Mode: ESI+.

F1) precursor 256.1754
strong (>30%): 89.0602 [C4H9O2+ (*CCOCCO)] 133.0860 [C6H13O3+ (*CCOCCOCCO)] 239.1488 [C10H23O6+ loss of NH3]
medium (5-30%): 151.0965 [C6H15O4+ (*OCCOCCOCCO)] 177.1121 [C8H17O4+ (*CCOCCOCCOCCO)] 195.1227 [C8H19O5+ (*OCCOCCOCCOCCO)]
weak (<5%): 107.0707
Call: C10H22O6, seen as [M+NH4]+; assigned to pentaethylene glycol, OCCOCCOCCOCCOCCO. Likely class: Organooxygen compounds. Confidence 0.91. RT 2.5 min.
Structure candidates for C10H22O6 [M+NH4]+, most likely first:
  pentaethylene glycol, OCCOCCOCCOCCOCCO 91%
  other 9%

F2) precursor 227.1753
strong (>30%): 227.1755 [C12H23N2O2+ precursor]
medium (5-30%): 96.0813 [C6H10N+] 114.0917 [C6H12NO+] 209.1650 [C12H21N2O+ loss of H2O]
weak (<5%): 79.0548 [C6H7+] 84.9601 90.9771 97.0652 113.1077 [C6H13N2+] 115.0755 163.0018 163.0751 209.0801
Call: Composition C12H23N2O2+; not identified further. Confidence 0.99. RT 2.5 min.

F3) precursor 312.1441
strong (>30%): 148.0617 [C5H10NO4+] 180.0879 [C6H14NO5+] 203.1066 [C13H15O2+] 248.1281 [C14H18NO3+ loss of CH2O2 + H2O] 266.1386 [C14H20NO4+ loss of CH2O2] 294.1331 312.1452 [C15H22NO6+ precursor]
medium (5-30%): 80.0500 [C5H6N+] 95.0863 [C7H11+] 106.0658 [C7H8N+] 112.0396 [C5H6NO2+] 123.0806 [C8H11O+] 126.0554 [C6H8NO2+] 133.1014 [C10H13+] 152.0708 [C8H10NO2+] 174.1282 [C12H16N+] 175.1114 [C12H15O+] 190.1236 [C12H16NO+] 192.1025 [C11H14NO2+] 193.1229 [C12H17O2+] 198.0398 [C8H8NO5+] 198.0758 [C9H12NO4+] 200.0910 202.1233 [C13H16NO+] 220.1331 [C13H18NO2+ loss of C2H4O4] 221.1186 [C13H17O3+ loss of C2H5NO3] 230.1179 [C14H16NO2+ loss of CH6O4] 276.1230 [C15H18NO4+ loss of 2 H2O]
Call: Composition C15H22NO6+; not identified further. Confidence 1.00. RT 2.5 min.

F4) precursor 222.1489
strong (>30%): 91.0548 [C7H7+] 222.1489 [C13H20NO2+ precursor]
medium (5-30%): 87.0446 [C4H7O2+] 122.0968 [C8H12N+] 130.0868 [C6H12NO2+ loss of C7H8] 157.9736 163.0752 [C10H11O2+ loss of C3H9N] 181.0843
weak (<5%): 99.0448 [C5H7O2+] 101.0601 [C5H9O2+] 111.9688 119.0490 [C8H7O+] 123.0420 126.0640 135.0803 [C9H11O+ loss of C4H9NO] 136.1121 [C9H14N+ loss of C4H6O2] 139.9632 145.0650 [C10H9O+ loss of C3H11NO] 163.0386 176.1078 178.1231 [C11H16NO+ loss of C2H4O] 181.0266 181.0711 213.1143
Call: Composition C13H20NO2+; not identified further. Confidence 0.99. RT 2.5 min.

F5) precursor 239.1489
strong (>30%): 89.0603 [C4H9O2+] 133.0860 [C6H13O3+]
medium (5-30%): 239.1493 [C10H23O6+ precursor]
weak (<5%): 87.0448 119.0859 151.0966 177.1116 193.0862 195.1227 216.0546 221.0797
Call: Composition C10H23O6+; not identified further. Likely class: Organooxygen compounds. Confidence 1.00. RT 2.5 min.

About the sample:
Organism: Pseudo-nitzschia multiseries
Mass spectrometer: Q Exactive
Run details: material: cell extract; extract: 20% methanol; method: Q Exactive, positive mode, top5 DDA
Title: Pseudonitzschia Cell Extracts 191228
